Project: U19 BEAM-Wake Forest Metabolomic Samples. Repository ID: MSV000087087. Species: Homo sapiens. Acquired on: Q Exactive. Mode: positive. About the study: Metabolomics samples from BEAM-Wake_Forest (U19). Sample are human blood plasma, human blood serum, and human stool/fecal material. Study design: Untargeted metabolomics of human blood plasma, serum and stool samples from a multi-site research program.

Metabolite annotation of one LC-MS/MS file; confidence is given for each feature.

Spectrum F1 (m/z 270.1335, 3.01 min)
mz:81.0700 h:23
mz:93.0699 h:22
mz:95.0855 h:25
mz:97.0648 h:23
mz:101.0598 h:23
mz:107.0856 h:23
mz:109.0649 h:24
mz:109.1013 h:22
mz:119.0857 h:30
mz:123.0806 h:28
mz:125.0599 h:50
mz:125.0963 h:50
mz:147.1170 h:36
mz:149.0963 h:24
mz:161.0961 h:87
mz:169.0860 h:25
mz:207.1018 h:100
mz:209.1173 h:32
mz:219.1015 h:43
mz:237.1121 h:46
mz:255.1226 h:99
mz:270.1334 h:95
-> Composition C13H20NO5+; not identified further. (p = 0.93).
Peak formulas, by exact mass: 81.0700: C6H9+; 93.0699: C7H9+; 95.0855: C7H11+; 97.0648: C6H9O+; 101.0598: C5H9O2+; 107.0856: C8H11+; 109.0649: C7H9O+; 109.1013: C8H13+; 119.0857: C9H11+; 123.0806: C8H11O+; 125.0599: C7H9O2+; 125.0963: C8H13O+; 147.1170: C11H15+; 149.0963: C10H13O+; 161.0961: C11H13O+; 169.0860: C9H13O3+; 207.1018: C12H15O3+ (CH5NO2 lost); 209.1173: C12H17O3+ (CH3NO2 lost); 270.1334: C13H20NO5+ (precursor)

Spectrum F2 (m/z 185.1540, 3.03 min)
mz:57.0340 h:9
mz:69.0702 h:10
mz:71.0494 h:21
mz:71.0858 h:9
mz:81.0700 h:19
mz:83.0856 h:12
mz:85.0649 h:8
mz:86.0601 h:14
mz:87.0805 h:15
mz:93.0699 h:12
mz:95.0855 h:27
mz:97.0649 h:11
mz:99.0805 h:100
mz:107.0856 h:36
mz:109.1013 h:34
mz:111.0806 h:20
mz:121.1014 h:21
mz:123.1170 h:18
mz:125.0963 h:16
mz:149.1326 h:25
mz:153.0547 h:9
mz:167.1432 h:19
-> Ion C11H21O2+, likely [M+H]+ of C11H20O2; structure open. (p = 0.94).
Peak formulas, by exact mass: 57.0340: C3H5O+; 69.0702: C5H9+; 71.0494: C4H7O+; 71.0858: C5H11+; 81.0700: C6H9+; 83.0856: C6H11+; 85.0649: C5H9O+; 87.0805: C5H11O+ (C6H10O lost); 93.0699: C7H9+ (C4H12O2 lost); 95.0855: C7H11+ (C4H10O2 lost); 97.0649: C6H9O+ (C5H12O lost); 99.0805: C6H11O+ (C5H10O lost); 107.0856: C8H11+ (C3H10O2 lost); 109.1013: C8H13+ (C3H8O2 lost); 111.0806: C7H11O+ (C4H10O lost); 121.1014: C9H13+ (C2H8O2 lost); 123.1170: C9H15+ (C2H6O2 lost); 125.0963: C8H13O+ (C3H8O lost); 149.1326: C11H17+ (2 H2O lost); 167.1432: C11H19O+ (H2O lost)

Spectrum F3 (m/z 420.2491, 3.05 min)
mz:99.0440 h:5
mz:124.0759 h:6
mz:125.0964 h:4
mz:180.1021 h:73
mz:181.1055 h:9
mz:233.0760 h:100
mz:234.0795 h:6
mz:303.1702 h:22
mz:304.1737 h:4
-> No annotation.

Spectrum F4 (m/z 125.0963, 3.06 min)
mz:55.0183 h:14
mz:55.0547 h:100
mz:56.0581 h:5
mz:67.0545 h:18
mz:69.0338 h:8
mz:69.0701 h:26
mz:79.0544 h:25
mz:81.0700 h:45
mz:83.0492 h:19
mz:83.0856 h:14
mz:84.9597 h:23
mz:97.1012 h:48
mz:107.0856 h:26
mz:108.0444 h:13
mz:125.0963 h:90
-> Composition C8H13O+; not identified further. (p = 1.00).
Peak formulas, by exact mass: 55.0183: C3H3O+ (C5H10 lost); 55.0547: C4H7+ (C4H6O lost); 67.0545: C5H7+ (C3H6O lost); 69.0338: C4H5O+ (C4H8 lost); 69.0701: C5H9+ (C3H4O lost); 79.0544: C6H7+ (C2H6O lost); 81.0700: C6H9+ (C2H4O lost); 83.0492: C5H7O+ (C3H6 lost); 83.0856: C6H11+ (C2H2O lost); 97.1012: C7H13+ (CO lost); 107.0856: C8H11+ (H2O lost); 125.0963: C8H13O+ (precursor)

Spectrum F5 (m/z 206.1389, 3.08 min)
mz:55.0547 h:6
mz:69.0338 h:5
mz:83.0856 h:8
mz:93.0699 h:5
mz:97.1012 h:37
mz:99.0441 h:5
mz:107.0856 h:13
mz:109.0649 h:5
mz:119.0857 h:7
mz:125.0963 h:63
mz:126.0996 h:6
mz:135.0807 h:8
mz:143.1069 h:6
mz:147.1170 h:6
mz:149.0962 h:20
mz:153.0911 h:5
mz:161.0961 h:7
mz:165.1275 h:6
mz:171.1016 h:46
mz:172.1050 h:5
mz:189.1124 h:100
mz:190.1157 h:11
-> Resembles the [M+NH4]+ spectrum of Ambrosic acid (C=C(C(=O)O)C1CC2(C)C(=O)CCC23OC1CC3C, m/z 282.1700); the precursor differs by -C6H4. Likely C9H16O4, observed as [M+NH4]+. Treat the relationship as a lead only.
Peak formulas, by exact mass: 55.0547: C4H7+; 83.0856: C6H11+; 93.0699: C7H9+; 97.1012: C7H13+; 99.0441: C5H7O2+; 107.0856: C8H11+ (CH9NO4 lost); 109.0649: C7H9O+ (C2H11NO3 lost); 125.0963: C8H13O+ (CH7NO3 lost); 135.0807: C9H11O+ (H9NO3 lost); 143.1069: C8H15O2+ (CH5NO2 lost); 153.0911: C9H13O2+ (2 H2O + NH3 lost); 171.1016: C9H15O3+ (H2O + NH3 lost); 189.1124: C9H17O4+ (NH3 lost)

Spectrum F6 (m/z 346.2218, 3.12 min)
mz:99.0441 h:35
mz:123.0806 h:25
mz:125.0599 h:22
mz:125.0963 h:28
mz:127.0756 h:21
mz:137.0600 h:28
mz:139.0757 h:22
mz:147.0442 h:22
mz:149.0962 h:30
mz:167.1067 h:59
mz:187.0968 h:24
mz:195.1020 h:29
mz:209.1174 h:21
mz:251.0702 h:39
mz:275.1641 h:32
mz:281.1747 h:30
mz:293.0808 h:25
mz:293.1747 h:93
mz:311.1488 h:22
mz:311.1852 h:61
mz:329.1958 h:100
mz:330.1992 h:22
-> Ion C17H32NO6+, likely [M+NH4]+ of C17H28O6; structure open. (p = 0.96).
Peak formulas, by exact mass: 99.0441: C5H7O2+; 123.0806: C8H11O+; 125.0599: C7H9O2+; 125.0963: C8H13O+; 127.0756: C7H11O2+; 137.0600: C8H9O2+; 139.0757: C8H11O2+; 147.0442: C9H7O2+; 149.0962: C10H13O+; 167.1067: C10H15O2+; 187.0968: C9H15O4+; 275.1641: C17H23O3+ (H9NO3 lost); 281.1747: C16H25O4+ (CH7NO2 lost); 293.1747: C17H25O4+ (2 H2O + NH3 lost); 311.1852: C17H27O5+ (H2O + NH3 lost); 329.1958: C17H29O6+ (NH3 lost)

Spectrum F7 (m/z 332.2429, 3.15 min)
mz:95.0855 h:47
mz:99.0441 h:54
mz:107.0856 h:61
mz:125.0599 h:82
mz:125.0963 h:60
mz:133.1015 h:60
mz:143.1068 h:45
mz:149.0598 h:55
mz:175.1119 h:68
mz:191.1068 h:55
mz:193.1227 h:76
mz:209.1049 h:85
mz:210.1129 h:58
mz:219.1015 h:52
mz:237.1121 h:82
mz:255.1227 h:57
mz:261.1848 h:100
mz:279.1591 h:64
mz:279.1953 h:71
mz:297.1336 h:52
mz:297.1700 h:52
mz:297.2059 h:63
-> Composition C17H34NO5+; not identified further. (p = 0.98).
Peak formulas, by exact mass: 95.0855: C7H11+; 99.0441: C5H7O2+; 107.0856: C8H11+; 125.0599: C7H9O2+; 125.0963: C8H13O+; 133.1015: C10H13+; 143.1068: C8H15O2+; 149.0598: C9H9O2+; 175.1119: C12H15O+; 261.1848: C17H25O2+ (H9NO3 lost); 279.1953: C17H27O3+ (2 H2O + NH3 lost); 297.2059: C17H29O4+ (H2O + NH3 lost)

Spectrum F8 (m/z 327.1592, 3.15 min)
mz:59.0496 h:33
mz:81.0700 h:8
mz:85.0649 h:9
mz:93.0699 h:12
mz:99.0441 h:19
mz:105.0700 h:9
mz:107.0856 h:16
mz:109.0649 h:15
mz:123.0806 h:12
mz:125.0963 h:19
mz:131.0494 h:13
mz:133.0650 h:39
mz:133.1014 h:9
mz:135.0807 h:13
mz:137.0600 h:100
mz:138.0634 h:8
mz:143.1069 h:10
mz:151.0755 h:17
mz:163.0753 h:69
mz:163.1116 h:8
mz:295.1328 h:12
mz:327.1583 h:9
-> Composition C20H23O4+; not identified further. (p = 1.00).
Peak formulas, by exact mass: 59.0496: C3H7O+; 81.0700: C6H9+; 85.0649: C5H9O+; 93.0699: C7H9+; 99.0441: C5H7O2+; 105.0700: C8H9+; 107.0856: C8H11+; 109.0649: C7H9O+; 123.0806: C8H11O+; 125.0963: C8H13O+; 131.0494: C9H7O+; 133.0650: C9H9O+; 133.1014: C10H13+; 135.0807: C9H11O+; 137.0600: C8H9O2+; 143.1069: C8H15O2+; 151.0755: C9H11O2+; 163.0753: C10H11O2+; 163.1116: C11H15O+; 295.1328: C19H19O3+ (CH4O lost); 327.1583: C20H23O4+ (precursor)

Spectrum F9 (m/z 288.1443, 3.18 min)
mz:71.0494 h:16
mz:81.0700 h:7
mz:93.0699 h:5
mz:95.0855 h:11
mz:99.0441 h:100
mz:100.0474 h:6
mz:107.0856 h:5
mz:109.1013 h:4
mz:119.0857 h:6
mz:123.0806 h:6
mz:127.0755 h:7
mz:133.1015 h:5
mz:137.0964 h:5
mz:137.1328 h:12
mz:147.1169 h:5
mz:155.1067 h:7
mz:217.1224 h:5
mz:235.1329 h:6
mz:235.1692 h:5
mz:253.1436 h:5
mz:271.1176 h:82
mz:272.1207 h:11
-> Ion C13H22NO6+, likely [M+NH4]+ of C13H18O6; structure open. (p = 0.79).
Peak formulas, by exact mass: 71.0494: C4H7O+; 81.0700: C6H9+; 93.0699: C7H9+; 95.0855: C7H11+; 99.0441: C5H7O2+; 107.0856: C8H11+; 109.1013: C8H13+; 119.0857: C9H11+; 123.0806: C8H11O+; 127.0755: C7H11O2+; 133.1015: C10H13+; 137.0964: C9H13O+; 137.1328: C10H17+; 147.1169: C11H15+; 155.1067: C9H15O2+; 271.1176: C13H19O6+ (NH3 lost)

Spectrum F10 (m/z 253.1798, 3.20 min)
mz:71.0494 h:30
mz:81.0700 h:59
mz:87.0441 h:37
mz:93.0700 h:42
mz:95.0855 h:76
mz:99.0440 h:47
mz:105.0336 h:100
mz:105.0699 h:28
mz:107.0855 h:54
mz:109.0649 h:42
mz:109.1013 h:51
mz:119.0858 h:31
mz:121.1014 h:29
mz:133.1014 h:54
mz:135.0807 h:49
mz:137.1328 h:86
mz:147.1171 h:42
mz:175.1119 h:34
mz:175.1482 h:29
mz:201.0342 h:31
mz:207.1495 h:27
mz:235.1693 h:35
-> Ion C15H25O3+, likely [M+H]+ of C15H24O3; structure open. (p = 0.93).
Peak formulas, by exact mass: 71.0494: C4H7O+; 81.0700: C6H9+; 87.0441: C4H7O2+; 93.0700: C7H9+; 95.0855: C7H11+; 99.0440: C5H7O2+; 105.0336: C7H5O+; 105.0699: C8H9+; 107.0855: C8H11+; 109.0649: C7H9O+; 109.1013: C8H13+; 119.0858: C9H11+; 121.1014: C9H13+; 133.1014: C10H13+; 135.0807: C9H11O+; 137.1328: C10H17+; 147.1171: C11H15+; 175.1119: C12H15O+ (C3H10O2 lost); 175.1482: C13H19+ (C2H6O3 lost); 235.1693: C15H23O2+ (H2O lost)

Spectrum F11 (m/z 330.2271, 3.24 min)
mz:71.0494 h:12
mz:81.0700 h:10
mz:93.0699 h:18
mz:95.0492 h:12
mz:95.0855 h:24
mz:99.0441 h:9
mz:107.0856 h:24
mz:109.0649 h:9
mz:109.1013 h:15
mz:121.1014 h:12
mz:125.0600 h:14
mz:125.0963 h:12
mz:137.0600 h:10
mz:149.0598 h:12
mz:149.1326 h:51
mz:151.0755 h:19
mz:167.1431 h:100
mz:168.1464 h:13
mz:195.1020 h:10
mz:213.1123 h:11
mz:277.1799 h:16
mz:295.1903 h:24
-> Ion C17H32NO5+, likely [M+NH4]+ of C17H28O5; structure open. (p = 0.93).
Peak formulas, by exact mass: 71.0494: C4H7O+; 81.0700: C6H9+; 93.0699: C7H9+; 95.0492: C6H7O+; 95.0855: C7H11+; 99.0441: C5H7O2+; 107.0856: C8H11+; 109.0649: C7H9O+; 109.1013: C8H13+; 121.1014: C9H13+; 125.0600: C7H9O2+; 125.0963: C8H13O+; 137.0600: C8H9O2+; 149.0598: C9H9O2+; 149.1326: C11H17+; 151.0755: C9H11O2+; 167.1431: C11H19O+; 213.1123: C11H17O4+; 277.1799: C17H25O3+ (2 H2O + NH3 lost); 295.1903: C17H27O4+ (H2O + NH3 lost)

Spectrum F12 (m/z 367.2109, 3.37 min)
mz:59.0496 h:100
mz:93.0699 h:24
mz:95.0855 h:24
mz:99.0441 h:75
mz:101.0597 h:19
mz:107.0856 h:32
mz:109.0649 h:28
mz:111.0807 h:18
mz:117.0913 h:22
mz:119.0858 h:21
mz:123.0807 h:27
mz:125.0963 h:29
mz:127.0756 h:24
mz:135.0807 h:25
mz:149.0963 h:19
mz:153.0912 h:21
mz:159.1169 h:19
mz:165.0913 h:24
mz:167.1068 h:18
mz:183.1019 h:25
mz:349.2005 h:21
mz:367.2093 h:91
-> Unknown.

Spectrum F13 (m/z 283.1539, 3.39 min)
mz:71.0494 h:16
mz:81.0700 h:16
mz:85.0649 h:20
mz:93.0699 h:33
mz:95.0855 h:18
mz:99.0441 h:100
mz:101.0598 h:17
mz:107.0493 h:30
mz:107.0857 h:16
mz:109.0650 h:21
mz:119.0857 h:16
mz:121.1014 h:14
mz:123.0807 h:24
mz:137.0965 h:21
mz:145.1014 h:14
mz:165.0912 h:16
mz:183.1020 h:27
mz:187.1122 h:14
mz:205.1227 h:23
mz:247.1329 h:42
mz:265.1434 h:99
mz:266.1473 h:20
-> Composition C15H23O5+; not identified further. (p = 1.00).
Peak formulas, by exact mass: 71.0494: C4H7O+; 81.0700: C6H9+; 85.0649: C5H9O+; 93.0699: C7H9+; 95.0855: C7H11+; 99.0441: C5H7O2+; 101.0598: C5H9O2+; 107.0493: C7H7O+; 107.0857: C8H11+; 109.0650: C7H9O+; 119.0857: C9H11+; 121.1014: C9H13+; 123.0807: C8H11O+; 137.0965: C9H13O+; 145.1014: C11H13+; 165.0912: C10H13O2+; 183.1020: C10H15O3+; 187.1122: C13H15O+ (C2H8O4 lost); 205.1227: C13H17O2+ (C2H6O3 lost); 247.1329: C15H19O3+ (2 H2O lost); 265.1434: C15H21O4+ (H2O lost)

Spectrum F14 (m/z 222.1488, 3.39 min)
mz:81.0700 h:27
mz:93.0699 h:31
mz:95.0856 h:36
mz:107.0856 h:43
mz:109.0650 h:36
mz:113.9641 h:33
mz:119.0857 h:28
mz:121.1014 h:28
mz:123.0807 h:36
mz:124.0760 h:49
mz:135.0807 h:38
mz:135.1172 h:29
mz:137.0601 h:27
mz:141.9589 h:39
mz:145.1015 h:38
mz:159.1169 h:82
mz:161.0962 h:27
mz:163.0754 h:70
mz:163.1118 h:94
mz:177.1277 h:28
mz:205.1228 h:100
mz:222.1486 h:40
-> Composition C13H20NO2+; not identified further. (p = 0.99).
Peak formulas, by exact mass: 81.0700: C6H9+; 93.0699: C7H9+; 95.0856: C7H11+; 107.0856: C8H11+; 109.0650: C7H9O+; 119.0857: C9H11+; 121.1014: C9H13+; 123.0807: C8H11O+ (C5H9NO lost); 135.0807: C9H11O+ (C4H9NO lost); 135.1172: C10H15+ (C3H5NO2 lost); 137.0601: C8H9O2+ (C5H11N lost); 145.1015: C11H13+ (C2H7NO2 lost); 159.1169: C12H15+ (CH5NO2 lost); 161.0962: C11H13O+ (C2H7NO lost); 163.0754: C10H11O2+ (C3H9N lost); 163.1118: C11H15O+ (C2H5NO lost); 177.1277: C12H17O+ (CH3NO lost); 205.1228: C13H17O2+ (NH3 lost); 222.1486: C13H20NO2+ (precursor)

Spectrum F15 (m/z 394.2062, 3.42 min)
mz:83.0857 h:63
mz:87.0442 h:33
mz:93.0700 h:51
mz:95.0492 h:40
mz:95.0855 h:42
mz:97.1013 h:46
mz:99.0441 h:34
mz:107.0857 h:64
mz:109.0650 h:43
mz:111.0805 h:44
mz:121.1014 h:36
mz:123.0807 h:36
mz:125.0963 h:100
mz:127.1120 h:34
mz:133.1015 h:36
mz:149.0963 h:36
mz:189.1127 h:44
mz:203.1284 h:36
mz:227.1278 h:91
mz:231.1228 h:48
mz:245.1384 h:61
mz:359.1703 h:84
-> Composition C17H32NO9+; not identified further. Likely class: Glycerolipids. (p = 1.00).
Peak formulas, by exact mass: 83.0857: C6H11+; 87.0442: C4H7O2+; 93.0700: C7H9+; 95.0492: C6H7O+; 95.0855: C7H11+; 97.1013: C7H13+; 99.0441: C5H7O2+; 107.0857: C8H11+; 109.0650: C7H9O+; 111.0805: C7H11O+; 121.1014: C9H13+; 123.0807: C8H11O+; 125.0963: C8H13O+; 127.1120: C8H15O+; 133.1015: C10H13+; 149.0963: C10H13O+; 189.1127: C9H17O4+; 203.1284: C10H19O4+; 227.1278: C12H19O4+; 231.1228: C11H19O5+; 245.1384: C12H21O5+; 359.1703: C17H27O8+ (H2O + NH3 lost)

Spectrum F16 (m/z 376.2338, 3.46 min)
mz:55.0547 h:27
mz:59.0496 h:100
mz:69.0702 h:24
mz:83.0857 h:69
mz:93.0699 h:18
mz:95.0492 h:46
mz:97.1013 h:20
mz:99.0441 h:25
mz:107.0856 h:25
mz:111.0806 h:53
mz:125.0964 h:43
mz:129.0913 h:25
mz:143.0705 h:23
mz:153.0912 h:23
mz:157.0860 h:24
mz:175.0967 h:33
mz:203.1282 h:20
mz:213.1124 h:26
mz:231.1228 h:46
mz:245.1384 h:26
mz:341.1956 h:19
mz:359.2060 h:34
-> Ion C18H34NO7+, likely [M+NH4]+ of C18H30O7; structure open. (p = 0.98).
Peak formulas, by exact mass: 55.0547: C4H7+; 59.0496: C3H7O+; 69.0702: C5H9+; 83.0857: C6H11+; 93.0699: C7H9+; 95.0492: C6H7O+; 97.1013: C7H13+; 99.0441: C5H7O2+; 107.0856: C8H11+; 111.0806: C7H11O+; 125.0964: C8H13O+; 129.0913: C7H13O2+; 143.0705: C7H11O3+; 153.0912: C9H13O2+; 157.0860: C8H13O3+; 175.0967: C8H15O4+; 203.1282: C10H19O4+; 213.1124: C11H17O4+; 231.1228: C11H19O5+; 245.1384: C12H21O5+; 341.1956: C18H29O6+ (H2O + NH3 lost); 359.2060: C18H31O7+ (NH3 lost)

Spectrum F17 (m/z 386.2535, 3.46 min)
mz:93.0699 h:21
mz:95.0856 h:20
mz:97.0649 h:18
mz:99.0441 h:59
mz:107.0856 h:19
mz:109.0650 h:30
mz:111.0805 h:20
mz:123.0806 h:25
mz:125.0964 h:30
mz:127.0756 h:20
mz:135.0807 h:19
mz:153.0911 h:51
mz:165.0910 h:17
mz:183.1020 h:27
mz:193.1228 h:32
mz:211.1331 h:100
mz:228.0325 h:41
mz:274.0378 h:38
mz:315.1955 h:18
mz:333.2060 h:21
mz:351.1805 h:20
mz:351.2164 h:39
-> Ion C20H36NO6+, likely [M+NH4]+ of C20H32O6; structure open. (p = 0.97).
Peak formulas, by exact mass: 93.0699: C7H9+; 95.0856: C7H11+; 97.0649: C6H9O+; 99.0441: C5H7O2+; 107.0856: C8H11+; 109.0650: C7H9O+; 111.0805: C7H11O+; 123.0806: C8H11O+; 125.0964: C8H13O+; 127.0756: C7H11O2+; 135.0807: C9H11O+; 153.0911: C9H13O2+; 165.0910: C10H13O2+; 183.1020: C10H15O3+; 193.1228: C12H17O2+; 211.1331: C12H19O3+; 315.1955: C20H27O3+ (H9NO3 lost); 333.2060: C20H29O4+ (2 H2O + NH3 lost); 351.2164: C20H31O5+ (H2O + NH3 lost)

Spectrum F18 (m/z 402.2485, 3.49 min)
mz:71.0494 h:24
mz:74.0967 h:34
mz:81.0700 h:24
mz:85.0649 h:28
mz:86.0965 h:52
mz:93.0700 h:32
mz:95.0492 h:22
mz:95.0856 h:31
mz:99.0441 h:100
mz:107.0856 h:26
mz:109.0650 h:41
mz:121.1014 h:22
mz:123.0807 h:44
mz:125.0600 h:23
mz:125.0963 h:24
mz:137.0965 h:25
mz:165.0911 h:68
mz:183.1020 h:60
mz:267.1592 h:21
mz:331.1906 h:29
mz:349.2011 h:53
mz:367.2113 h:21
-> Composition C20H36NO7+; not identified further. (p = 1.00).
Peak formulas, by exact mass: 71.0494: C4H7O+; 81.0700: C6H9+; 85.0649: C5H9O+; 93.0700: C7H9+; 95.0492: C6H7O+; 95.0856: C7H11+; 99.0441: C5H7O2+; 107.0856: C8H11+; 109.0650: C7H9O+; 121.1014: C9H13+; 123.0807: C8H11O+; 125.0600: C7H9O2+; 125.0963: C8H13O+; 137.0965: C9H13O+; 165.0911: C10H13O2+; 183.1020: C10H15O3+; 267.1592: C15H23O4+; 331.1906: C20H27O4+ (H9NO3 lost); 349.2011: C20H29O5+ (2 H2O + NH3 lost); 367.2113: C20H31O6+ (H2O + NH3 lost)

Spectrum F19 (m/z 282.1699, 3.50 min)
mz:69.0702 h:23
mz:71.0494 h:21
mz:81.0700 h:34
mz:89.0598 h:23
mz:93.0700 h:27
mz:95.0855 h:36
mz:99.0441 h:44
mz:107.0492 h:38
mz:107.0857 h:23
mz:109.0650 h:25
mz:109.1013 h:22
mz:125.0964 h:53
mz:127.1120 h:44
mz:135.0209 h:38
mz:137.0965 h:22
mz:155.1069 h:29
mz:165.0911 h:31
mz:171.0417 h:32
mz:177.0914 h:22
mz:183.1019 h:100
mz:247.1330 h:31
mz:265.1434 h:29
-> Composition C15H24NO4+; not identified further. (p = 1.00).
Peak formulas, by exact mass: 69.0702: C5H9+; 71.0494: C4H7O+; 81.0700: C6H9+; 93.0700: C7H9+; 95.0855: C7H11+; 99.0441: C5H7O2+; 107.0492: C7H7O+; 107.0857: C8H11+; 109.0650: C7H9O+; 109.1013: C8H13+; 125.0964: C8H13O+; 127.1120: C8H15O+; 137.0965: C9H13O+; 155.1069: C9H15O2+; 165.0911: C10H13O2+; 177.0914: C11H13O2+; 183.1019: C10H15O3+ (C5H9NO lost); 247.1330: C15H19O3+ (H2O + NH3 lost); 265.1434: C15H21O4+ (NH3 lost)

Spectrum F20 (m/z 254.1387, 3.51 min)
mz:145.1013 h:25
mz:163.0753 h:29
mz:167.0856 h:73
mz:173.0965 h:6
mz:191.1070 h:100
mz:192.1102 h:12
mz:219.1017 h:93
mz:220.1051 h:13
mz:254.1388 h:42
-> [M+NH4]+ of C13H16O4: Ibuprofen carboxy acid, CC(Cc1ccc(C(C)C(=O)O)cc1)C(=O)O. Likely class: Phenylpropanoic acids. (p = 0.91).
Chance of each structure for C13H16O4 [M+NH4]+: Ibuprofen carboxy acid, CC(Cc1ccc(C(C)C(=O)O)cc1)C(=O)O: 0.91; none of these: 0.09
Peak formulas, by exact mass: 145.1013: C11H13+; 163.0753: C10H11O2+ (C3H9NO2 lost); 173.0965: C12H13O+ (CH7NO3 lost); 191.1070: C12H15O2+ (CH5NO2 lost); 219.1017: C13H15O3+ (H2O + NH3 lost); 254.1388: C13H20NO4+ (precursor)

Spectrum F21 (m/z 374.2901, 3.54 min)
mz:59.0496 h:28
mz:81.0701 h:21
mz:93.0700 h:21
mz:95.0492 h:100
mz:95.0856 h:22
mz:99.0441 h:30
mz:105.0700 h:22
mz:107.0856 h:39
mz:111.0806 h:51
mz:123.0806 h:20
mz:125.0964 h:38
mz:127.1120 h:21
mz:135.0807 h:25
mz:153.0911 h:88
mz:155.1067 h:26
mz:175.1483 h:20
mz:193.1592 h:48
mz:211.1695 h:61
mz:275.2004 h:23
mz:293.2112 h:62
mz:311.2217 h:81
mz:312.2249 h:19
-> Composition C20H40NO5+; not identified further. (p = 0.97).
Peak formulas, by exact mass: 59.0496: C3H7O+; 81.0701: C6H9+; 93.0700: C7H9+; 95.0492: C6H7O+; 95.0856: C7H11+; 99.0441: C5H7O2+; 105.0700: C8H9+; 107.0856: C8H11+; 111.0806: C7H11O+; 123.0806: C8H11O+; 125.0964: C8H13O+; 127.1120: C8H15O+; 135.0807: C9H11O+; 153.0911: C9H13O2+; 155.1067: C9H15O2+; 175.1483: C13H19+; 193.1592: C13H21O+; 211.1695: C13H23O2+; 275.2004: C18H27O2+ (C2H13NO3 lost); 293.2112: C18H29O3+ (C2H11NO2 lost); 311.2217: C18H31O4+ (C2H9NO lost)

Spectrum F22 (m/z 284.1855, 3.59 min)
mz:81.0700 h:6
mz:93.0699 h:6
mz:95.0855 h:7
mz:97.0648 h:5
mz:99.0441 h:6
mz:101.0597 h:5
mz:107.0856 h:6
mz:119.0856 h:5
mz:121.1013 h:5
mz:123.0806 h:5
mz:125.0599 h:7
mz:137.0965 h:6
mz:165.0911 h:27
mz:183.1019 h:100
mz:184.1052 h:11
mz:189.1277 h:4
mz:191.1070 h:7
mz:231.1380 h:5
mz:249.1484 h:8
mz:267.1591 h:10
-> Composition C15H26NO4+; not identified further. (p = 0.93).
Peak formulas, by exact mass: 81.0700: C6H9+; 93.0699: C7H9+; 95.0855: C7H11+; 97.0648: C6H9O+; 99.0441: C5H7O2+; 101.0597: C5H9O2+; 107.0856: C8H11+; 119.0856: C9H11+; 121.1013: C9H13+; 123.0806: C8H11O+; 125.0599: C7H9O2+; 137.0965: C9H13O+; 165.0911: C10H13O2+; 183.1019: C10H15O3+; 189.1277: C13H17O+ (C2H9NO3 lost); 191.1070: C12H15O2+ (C3H11NO2 lost); 231.1380: C15H19O2+ (2 H2O + NH3 lost); 249.1484: C15H21O3+ (H2O + NH3 lost); 267.1591: C15H23O4+ (NH3 lost)

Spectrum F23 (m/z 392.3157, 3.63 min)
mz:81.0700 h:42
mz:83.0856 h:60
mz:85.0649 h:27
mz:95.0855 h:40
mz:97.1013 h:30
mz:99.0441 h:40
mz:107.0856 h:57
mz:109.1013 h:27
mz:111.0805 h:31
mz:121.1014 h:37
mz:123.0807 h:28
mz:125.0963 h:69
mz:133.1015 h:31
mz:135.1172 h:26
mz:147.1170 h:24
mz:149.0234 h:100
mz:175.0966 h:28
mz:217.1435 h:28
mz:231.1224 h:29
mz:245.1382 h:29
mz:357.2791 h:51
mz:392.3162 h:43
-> Composition C24H42NO3+; not identified further. (p = 0.94).
Peak formulas, by exact mass: 81.0700: C6H9+; 83.0856: C6H11+; 85.0649: C5H9O+; 95.0855: C7H11+; 97.1013: C7H13+; 99.0441: C5H7O2+; 107.0856: C8H11+; 109.1013: C8H13+; 111.0805: C7H11O+; 121.1014: C9H13+; 123.0807: C8H11O+; 125.0963: C8H13O+; 133.1015: C10H13+; 135.1172: C10H15+; 147.1170: C11H15+; 149.0234: C8H5O3+; 357.2791: C24H37O2+ (H2O + NH3 lost); 392.3162: C24H42NO3+ (precursor)

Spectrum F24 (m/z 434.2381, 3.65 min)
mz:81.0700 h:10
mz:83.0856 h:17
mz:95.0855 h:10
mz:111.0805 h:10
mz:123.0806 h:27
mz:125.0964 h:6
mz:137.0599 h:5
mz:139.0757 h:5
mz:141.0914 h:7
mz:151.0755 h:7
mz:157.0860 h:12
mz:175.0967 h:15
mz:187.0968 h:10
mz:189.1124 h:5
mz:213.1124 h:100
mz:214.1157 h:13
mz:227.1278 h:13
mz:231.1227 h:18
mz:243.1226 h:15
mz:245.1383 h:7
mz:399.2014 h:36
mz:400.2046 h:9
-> Ion C20H36NO9+, likely [M+NH4]+ of C20H32O9; structure open. (p = 0.99).
Peak formulas, by exact mass: 81.0700: C6H9+; 83.0856: C6H11+; 95.0855: C7H11+; 111.0805: C7H11O+; 123.0806: C8H11O+; 125.0964: C8H13O+; 137.0599: C8H9O2+; 139.0757: C8H11O2+; 141.0914: C8H13O2+; 151.0755: C9H11O2+; 157.0860: C8H13O3+; 175.0967: C8H15O4+; 187.0968: C9H15O4+; 189.1124: C9H17O4+; 213.1124: C11H17O4+; 227.1278: C12H19O4+; 231.1227: C11H19O5+; 243.1226: C12H19O5+; 245.1383: C12H21O5+; 399.2014: C20H31O8+ (H2O + NH3 lost)

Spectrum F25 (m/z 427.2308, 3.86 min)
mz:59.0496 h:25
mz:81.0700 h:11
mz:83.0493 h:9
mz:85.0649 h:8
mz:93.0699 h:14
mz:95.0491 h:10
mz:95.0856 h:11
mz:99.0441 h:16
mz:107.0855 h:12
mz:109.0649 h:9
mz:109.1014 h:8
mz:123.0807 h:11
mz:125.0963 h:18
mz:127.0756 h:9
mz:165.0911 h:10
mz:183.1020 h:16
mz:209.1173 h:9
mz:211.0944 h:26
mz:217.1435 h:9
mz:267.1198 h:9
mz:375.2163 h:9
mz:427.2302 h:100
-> Ion C20H36NaO8+, likely [M+Na]+ of C20H36O8; structure open. (p = 0.94).
Peak formulas, by exact mass: 59.0496: C3H7O+; 81.0700: C6H9+; 83.0493: C5H7O+; 85.0649: C5H9O+; 93.0699: C7H9+; 95.0491: C6H7O+; 95.0856: C7H11+; 99.0441: C5H7O2+; 107.0855: C8H11+; 109.0649: C7H9O+; 109.1014: C8H13+; 123.0807: C8H11O+; 125.0963: C8H13O+; 127.0756: C7H11O2+; 165.0911: C10H13O2+; 183.1020: C10H15O3+; 209.1173: C12H17O3+; 211.0944: C9H16NaO4+; 217.1435: C11H21O4+; 267.1198: C12H20NaO5+; 427.2302: C20H36NaO8+ (precursor)
